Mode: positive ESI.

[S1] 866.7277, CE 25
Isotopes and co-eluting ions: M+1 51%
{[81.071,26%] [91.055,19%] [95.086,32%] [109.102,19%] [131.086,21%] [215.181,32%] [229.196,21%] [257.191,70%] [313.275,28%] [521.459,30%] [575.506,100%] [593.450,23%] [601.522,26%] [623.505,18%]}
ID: Main product ions: 575.506 C37H67O4+, 257.191 C18H25O+, 215.181 C16H23+, 95.086 C7H11+. Ion formula C55H96NO6+; adduct and structure open. RT = 15.9 min

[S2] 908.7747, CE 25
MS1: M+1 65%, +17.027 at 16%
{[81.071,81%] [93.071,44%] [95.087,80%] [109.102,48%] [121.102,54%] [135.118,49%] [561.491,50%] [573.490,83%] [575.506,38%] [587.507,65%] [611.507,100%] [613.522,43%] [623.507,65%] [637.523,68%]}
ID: Peaks explained: 611.507 C40H67O4+, 573.490 C37H65O4+. triacylglycerol; TG 55:7; C58H98O6; [M+NH4]+. RT = 16.1 min

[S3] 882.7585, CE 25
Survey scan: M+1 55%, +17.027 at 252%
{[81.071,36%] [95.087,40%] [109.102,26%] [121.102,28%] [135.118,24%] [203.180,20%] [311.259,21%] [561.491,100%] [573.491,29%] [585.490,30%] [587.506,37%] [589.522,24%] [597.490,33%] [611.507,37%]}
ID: Fragment formulas: 611.507 C40H67O4+, 597.490 C39H65O4+, 587.506 C38H67O4+, 561.491 C36H65O4+, 95.087 C7H11+, 81.071 C6H9+. Lipid: TG 53:6 (C56H96O6, [M+NH4]+). Only the total of carbons and double bonds is known. RT = 16.1 min

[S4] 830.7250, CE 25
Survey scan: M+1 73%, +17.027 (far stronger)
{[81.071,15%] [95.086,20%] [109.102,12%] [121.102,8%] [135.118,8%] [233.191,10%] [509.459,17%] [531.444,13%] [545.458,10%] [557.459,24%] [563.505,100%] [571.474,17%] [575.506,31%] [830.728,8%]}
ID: Fragment formulas: 509.459 C32H61O4+, 95.086 C7H11+. [M+NH4]+ of TG 49:4, C52H92O6 (rule-based lipid annotation). RT = 16.1 min

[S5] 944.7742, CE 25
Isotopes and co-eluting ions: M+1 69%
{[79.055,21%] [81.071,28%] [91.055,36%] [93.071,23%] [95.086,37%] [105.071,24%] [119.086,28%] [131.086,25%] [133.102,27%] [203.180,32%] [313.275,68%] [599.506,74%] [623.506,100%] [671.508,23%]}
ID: Peaks explained: 623.506 C41H67O4+, 599.506 C39H67O4+, 95.086 C7H11+. Level 3: TG 58:10 | C61H98O6 | [M+NH4]+. Only the total of carbons and double bonds is known. RT = 16.2 min

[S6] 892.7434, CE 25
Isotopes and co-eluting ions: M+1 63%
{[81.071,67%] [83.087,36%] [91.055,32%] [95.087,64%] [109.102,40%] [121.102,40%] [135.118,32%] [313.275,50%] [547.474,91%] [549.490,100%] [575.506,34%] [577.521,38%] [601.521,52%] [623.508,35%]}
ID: Assigned ions: 549.490 C35H65O4+, 95.087 C7H11+, 81.071 C6H9+. triacylglycerol; TG 54:8; C57H94O6; [M+NH4]+. RT = 15.9 min

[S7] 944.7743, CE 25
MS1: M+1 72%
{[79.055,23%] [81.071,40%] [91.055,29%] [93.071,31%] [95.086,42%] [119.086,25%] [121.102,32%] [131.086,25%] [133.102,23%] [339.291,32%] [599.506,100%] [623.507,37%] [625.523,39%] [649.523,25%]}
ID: Peaks explained: 625.523 C41H69O4+, 599.506 C39H67O4+, 95.086 C7H11+, 81.071 C6H9+. [M+NH4]+ of TG 58:10, C61H98O6 (rule-based lipid annotation). Only the total of carbons and double bonds is known. RT = 15.9 min

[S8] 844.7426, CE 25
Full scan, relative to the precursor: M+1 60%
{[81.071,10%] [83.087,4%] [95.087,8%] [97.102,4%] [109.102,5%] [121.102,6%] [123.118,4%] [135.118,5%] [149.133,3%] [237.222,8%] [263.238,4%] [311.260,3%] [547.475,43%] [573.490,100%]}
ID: Fragment formulas: 573.490 C37H65O4+, 547.475 C35H63O4+, 95.087 C7H11+, 81.071 C6H9+. triacylglycerol; TG 50:4; C53H94O6; [M+NH4]+. Sum composition; the individual chains are not resolved. RT = 16.0 min

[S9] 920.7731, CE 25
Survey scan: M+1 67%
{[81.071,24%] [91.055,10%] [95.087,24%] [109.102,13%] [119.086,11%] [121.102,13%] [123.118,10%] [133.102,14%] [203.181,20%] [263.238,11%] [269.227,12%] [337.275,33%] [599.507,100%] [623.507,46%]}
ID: Fragment formulas: 623.507 C41H67O4+, 599.507 C39H67O4+, 95.087 C7H11+, 81.071 C6H9+. Level 3: TG 56:8 | C59H98O6 | [M+NH4]+. Sum composition; the individual chains are not resolved. RT = 16.0 min

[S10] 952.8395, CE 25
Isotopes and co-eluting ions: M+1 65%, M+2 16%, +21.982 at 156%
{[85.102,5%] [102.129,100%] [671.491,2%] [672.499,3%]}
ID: Ion formula C61H110NO6+; adduct and structure open. RT = 15.9 min

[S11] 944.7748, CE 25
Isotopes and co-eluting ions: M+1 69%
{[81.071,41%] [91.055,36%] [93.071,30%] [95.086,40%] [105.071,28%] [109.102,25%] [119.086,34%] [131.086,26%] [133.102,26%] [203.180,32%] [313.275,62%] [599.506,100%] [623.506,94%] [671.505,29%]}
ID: Assigned ions: 623.506 C41H67O4+, 599.506 C39H67O4+. Level 3: TG 58:10 | C61H98O6 | [M+NH4]+. Only the total of carbons and double bonds is known. RT = 16.0 min

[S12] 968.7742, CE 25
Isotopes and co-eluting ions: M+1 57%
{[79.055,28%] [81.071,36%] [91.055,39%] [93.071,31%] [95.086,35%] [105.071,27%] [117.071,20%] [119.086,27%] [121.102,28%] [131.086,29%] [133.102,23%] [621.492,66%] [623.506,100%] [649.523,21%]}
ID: Fragments: 623.506 C41H67O4+, 621.492 C41H65O4+, 95.086 C7H11+, 93.071 C7H9+, 91.055 C7H7+, 81.071 C6H9+. Level 3: TG 60:12 | C63H98O6 | [M+NH4]+. Sum composition; the individual chains are not resolved. RT = 15.8 min

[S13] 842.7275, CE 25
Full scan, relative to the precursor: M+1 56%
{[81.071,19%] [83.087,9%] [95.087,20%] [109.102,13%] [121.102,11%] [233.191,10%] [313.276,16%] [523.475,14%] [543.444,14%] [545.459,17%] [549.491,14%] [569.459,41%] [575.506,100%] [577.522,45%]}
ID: Main product ions: 577.522 C37H69O4+, 575.506 C37H67O4+, 569.459 C37H61O4+, 545.459 C35H61O4+, 95.087 C7H11+, 81.071 C6H9+. [M+NH4]+ of TG 50:5, C53H92O6 (rule-based lipid annotation). RT = 16.0 min

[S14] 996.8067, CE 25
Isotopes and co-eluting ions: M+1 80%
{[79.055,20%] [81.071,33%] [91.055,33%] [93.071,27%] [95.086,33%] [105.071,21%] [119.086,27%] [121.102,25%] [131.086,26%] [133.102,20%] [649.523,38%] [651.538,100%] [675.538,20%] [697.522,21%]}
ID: Main product ions: 651.538 C43H71O4+, 649.523 C43H69O4+, 91.055 C7H7+, 81.071 C6H9+. Level 3: TG 62:12 | C65H102O6 | [M+NH4]+. RT = 16.1 min

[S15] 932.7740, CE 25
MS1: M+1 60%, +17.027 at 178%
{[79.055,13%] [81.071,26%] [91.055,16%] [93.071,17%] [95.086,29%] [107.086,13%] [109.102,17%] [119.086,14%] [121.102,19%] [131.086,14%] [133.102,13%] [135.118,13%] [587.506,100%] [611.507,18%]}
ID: Assigned ions: 587.506 C38H67O4+, 121.102 C9H13+, 95.086 C7H11+, 81.071 C6H9+. Ion formula C60H102NO6+; adduct and structure open. RT = 16.1 min

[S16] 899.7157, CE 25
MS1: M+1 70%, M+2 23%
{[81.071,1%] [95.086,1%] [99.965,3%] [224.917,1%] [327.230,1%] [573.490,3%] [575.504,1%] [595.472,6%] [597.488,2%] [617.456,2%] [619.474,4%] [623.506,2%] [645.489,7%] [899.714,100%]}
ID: Peaks explained: 645.489 C41H66NaO4+, 595.472 C37H64NaO4+. Ion C57H96NaO6+, likely [M+Na]+ of C57H96O6; structure open. RT = 16.0 min

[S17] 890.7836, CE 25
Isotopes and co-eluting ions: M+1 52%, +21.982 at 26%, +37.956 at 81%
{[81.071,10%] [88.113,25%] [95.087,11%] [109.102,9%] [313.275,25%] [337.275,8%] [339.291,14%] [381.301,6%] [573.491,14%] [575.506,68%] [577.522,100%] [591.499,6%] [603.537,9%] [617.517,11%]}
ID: Fragment formulas: 577.522 C37H69O4+, 575.506 C37H67O4+. Ion formula C55H104NO7+; adduct and structure open. RT = 16.0 min

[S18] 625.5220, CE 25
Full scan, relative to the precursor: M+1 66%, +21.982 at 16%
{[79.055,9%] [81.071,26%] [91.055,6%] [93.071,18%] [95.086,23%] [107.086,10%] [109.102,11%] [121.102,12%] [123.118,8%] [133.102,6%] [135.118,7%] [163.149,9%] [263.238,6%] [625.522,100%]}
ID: Main product ions: 121.102 C9H13+, 109.102 C8H13+, 107.086 C8H11+, 95.086 C7H11+, 93.071 C7H9+, 81.071 C6H9+. Ion formula C41H69O4+; adduct and structure open. Likely class: Glycerolipids. RT = 15.9 min

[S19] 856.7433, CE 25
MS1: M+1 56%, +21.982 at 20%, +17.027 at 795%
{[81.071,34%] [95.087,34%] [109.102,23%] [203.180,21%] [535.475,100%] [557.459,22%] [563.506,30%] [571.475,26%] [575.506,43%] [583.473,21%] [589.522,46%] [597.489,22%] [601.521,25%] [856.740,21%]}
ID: Main product ions: 589.522 C38H69O4+, 535.475 C34H63O4+. triacylglycerol; TG 51:5; C54H94O6; [M+NH4]+. RT = 16.1 min

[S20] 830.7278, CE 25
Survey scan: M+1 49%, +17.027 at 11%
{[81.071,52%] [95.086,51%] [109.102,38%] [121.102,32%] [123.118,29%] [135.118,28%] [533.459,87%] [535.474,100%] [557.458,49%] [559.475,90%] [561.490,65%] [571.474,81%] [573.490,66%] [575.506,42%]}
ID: Lipid: TG 49:4 (C52H92O6, [M+NH4]+). Only the total of carbons and double bonds is known. RT = 16.0 min

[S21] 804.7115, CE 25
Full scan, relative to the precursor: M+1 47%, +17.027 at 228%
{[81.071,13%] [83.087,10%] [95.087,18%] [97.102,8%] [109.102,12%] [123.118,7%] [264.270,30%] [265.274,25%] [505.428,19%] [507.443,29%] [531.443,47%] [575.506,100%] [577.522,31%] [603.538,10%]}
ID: Fragment formulas: 577.522 C37H69O4+, 575.506 C37H67O4+, 531.443 C34H59O4+. Ion formula C50H94NO6+; adduct and structure open. RT = 16.0 min

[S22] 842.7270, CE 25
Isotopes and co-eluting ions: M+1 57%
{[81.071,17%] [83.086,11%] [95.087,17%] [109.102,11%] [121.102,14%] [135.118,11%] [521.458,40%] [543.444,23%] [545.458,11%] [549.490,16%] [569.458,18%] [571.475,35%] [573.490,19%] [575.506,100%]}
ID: Assigned ions: 571.475 C37H63O4+, 549.490 C35H65O4+, 543.444 C35H59O4+, 121.102 C9H13+, 95.087 C7H11+, 81.071 C6H9+. triacylglycerol; TG 50:5; C53H92O6; [M+NH4]+. Only the total of carbons and double bonds is known. RT = 15.9 min

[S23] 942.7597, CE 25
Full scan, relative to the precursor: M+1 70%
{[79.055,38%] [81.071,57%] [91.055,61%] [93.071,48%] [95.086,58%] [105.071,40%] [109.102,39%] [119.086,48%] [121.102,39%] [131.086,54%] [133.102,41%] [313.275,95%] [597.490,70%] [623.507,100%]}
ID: Main product ions: 623.507 C41H67O4+, 95.086 C7H11+, 91.055 C7H7+. Ion C61H100NO6+, likely [M+NH4]+ of C61H96O6; structure open. Likely class: Glycerolipids. RT = 15.8 min

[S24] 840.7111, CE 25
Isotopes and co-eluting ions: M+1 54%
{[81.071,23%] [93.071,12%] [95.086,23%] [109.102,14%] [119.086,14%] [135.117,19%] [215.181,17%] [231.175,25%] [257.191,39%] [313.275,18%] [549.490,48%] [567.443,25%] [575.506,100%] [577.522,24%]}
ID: triacylglycerol; TG 50:6; C53H90O6; [M+NH4]+. RT = 15.8 min

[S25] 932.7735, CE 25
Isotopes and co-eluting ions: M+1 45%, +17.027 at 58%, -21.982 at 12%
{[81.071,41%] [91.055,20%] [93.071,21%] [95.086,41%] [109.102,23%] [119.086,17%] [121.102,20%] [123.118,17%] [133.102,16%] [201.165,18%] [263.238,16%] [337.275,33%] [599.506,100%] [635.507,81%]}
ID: Main product ions: 635.507 C42H67O4+, 599.506 C39H67O4+, 95.086 C7H11+. [M+NH4]+ of TG 57:9, C60H98O6 (rule-based lipid annotation). Sum composition; the individual chains are not resolved. RT = 15.8 min

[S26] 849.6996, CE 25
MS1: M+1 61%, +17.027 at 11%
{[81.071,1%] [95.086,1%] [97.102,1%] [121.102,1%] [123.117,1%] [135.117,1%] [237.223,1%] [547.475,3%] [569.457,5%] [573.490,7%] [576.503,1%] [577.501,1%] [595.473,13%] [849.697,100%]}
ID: Fragments: 595.473 C37H64NaO4+, 569.457 C35H62NaO4+, 237.223 C16H29O+, 121.102 C9H13+, 95.086 C7H11+, 81.071 C6H9+. Ion formula probably C53H94NaO6+. RT = 16.0 min

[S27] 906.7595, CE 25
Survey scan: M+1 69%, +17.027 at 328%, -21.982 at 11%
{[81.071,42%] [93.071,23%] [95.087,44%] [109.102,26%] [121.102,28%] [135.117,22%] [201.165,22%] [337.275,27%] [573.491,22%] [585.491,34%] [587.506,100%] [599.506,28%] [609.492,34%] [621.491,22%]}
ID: Assigned ions: 609.492 C40H65O4+, 587.506 C38H67O4+, 585.491 C38H65O4+, 121.102 C9H13+, 95.087 C7H11+, 81.071 C6H9+. triacylglycerol; TG 55:8; C58H96O6; [M+NH4]+. RT = 15.9 min

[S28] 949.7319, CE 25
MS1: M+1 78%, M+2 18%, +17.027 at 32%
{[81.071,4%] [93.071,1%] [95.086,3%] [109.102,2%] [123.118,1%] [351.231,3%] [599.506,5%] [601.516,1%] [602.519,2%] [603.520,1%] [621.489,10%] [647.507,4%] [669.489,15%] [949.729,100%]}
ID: Main product ions: 669.489 C43H66NaO4+, 621.489 C39H66NaO4+, 95.086 C7H11+, 81.071 C6H9+. Ion C61H98NaO6+, likely [M+Na]+ of C61H98O6; structure open. RT = 15.8 min

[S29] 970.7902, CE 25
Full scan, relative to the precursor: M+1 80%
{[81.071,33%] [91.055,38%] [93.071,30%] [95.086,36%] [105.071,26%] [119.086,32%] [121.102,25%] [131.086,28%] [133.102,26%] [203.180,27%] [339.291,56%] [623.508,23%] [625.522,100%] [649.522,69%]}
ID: Fragment formulas: 649.522 C43H69O4+, 625.522 C41H69O4+, 95.086 C7H11+, 91.055 C7H7+. [M+NH4]+ of TG 60:11, C63H100O6 (rule-based lipid annotation). RT = 16.2 min

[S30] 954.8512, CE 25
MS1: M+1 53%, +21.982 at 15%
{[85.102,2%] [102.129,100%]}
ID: Ion formula C61H112NO6+; adduct and structure open. RT = 16.1 min

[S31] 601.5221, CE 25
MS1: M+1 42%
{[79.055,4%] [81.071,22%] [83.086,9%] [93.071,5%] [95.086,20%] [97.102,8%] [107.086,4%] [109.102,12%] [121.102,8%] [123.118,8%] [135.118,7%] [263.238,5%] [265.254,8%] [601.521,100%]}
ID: Assigned ions: 95.086 C7H11+, 81.071 C6H9+. Ion C39H69O4+, likely [M+H-H2O]+ of C39H70O5; structure open. RT = 16.1 min

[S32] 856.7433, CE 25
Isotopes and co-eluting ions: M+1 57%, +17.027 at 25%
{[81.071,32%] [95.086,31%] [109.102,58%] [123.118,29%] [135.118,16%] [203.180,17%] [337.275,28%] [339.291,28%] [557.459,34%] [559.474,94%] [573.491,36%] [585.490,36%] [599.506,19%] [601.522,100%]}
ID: Fragment formulas: 601.522 C39H69O4+, 585.490 C38H65O4+, 573.491 C37H65O4+, 109.102 C8H13+. Lipid: TG 51:5 (C54H94O6, [M+NH4]+). RT = 15.9 min

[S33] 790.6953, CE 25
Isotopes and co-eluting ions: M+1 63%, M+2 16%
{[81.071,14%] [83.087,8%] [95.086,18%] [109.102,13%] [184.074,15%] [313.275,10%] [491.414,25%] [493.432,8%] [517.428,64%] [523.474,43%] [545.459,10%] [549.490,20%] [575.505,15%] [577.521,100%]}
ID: Fragments: 523.474 C33H63O4+, 517.428 C33H57O4+, 491.414 C31H55O4+. [M+NH4]+ of TG 46:3, C49H88O6 (rule-based lipid annotation). Only the total of carbons and double bonds is known. RT = 15.9 min

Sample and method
Mass spectrometer: Thermo Q Exactive Plus Orbitrap
Study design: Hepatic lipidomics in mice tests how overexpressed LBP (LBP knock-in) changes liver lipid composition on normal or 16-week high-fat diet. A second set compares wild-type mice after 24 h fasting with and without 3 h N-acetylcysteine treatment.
Method: positive mode, reversed phase C18
Run type: pooled QC
Sample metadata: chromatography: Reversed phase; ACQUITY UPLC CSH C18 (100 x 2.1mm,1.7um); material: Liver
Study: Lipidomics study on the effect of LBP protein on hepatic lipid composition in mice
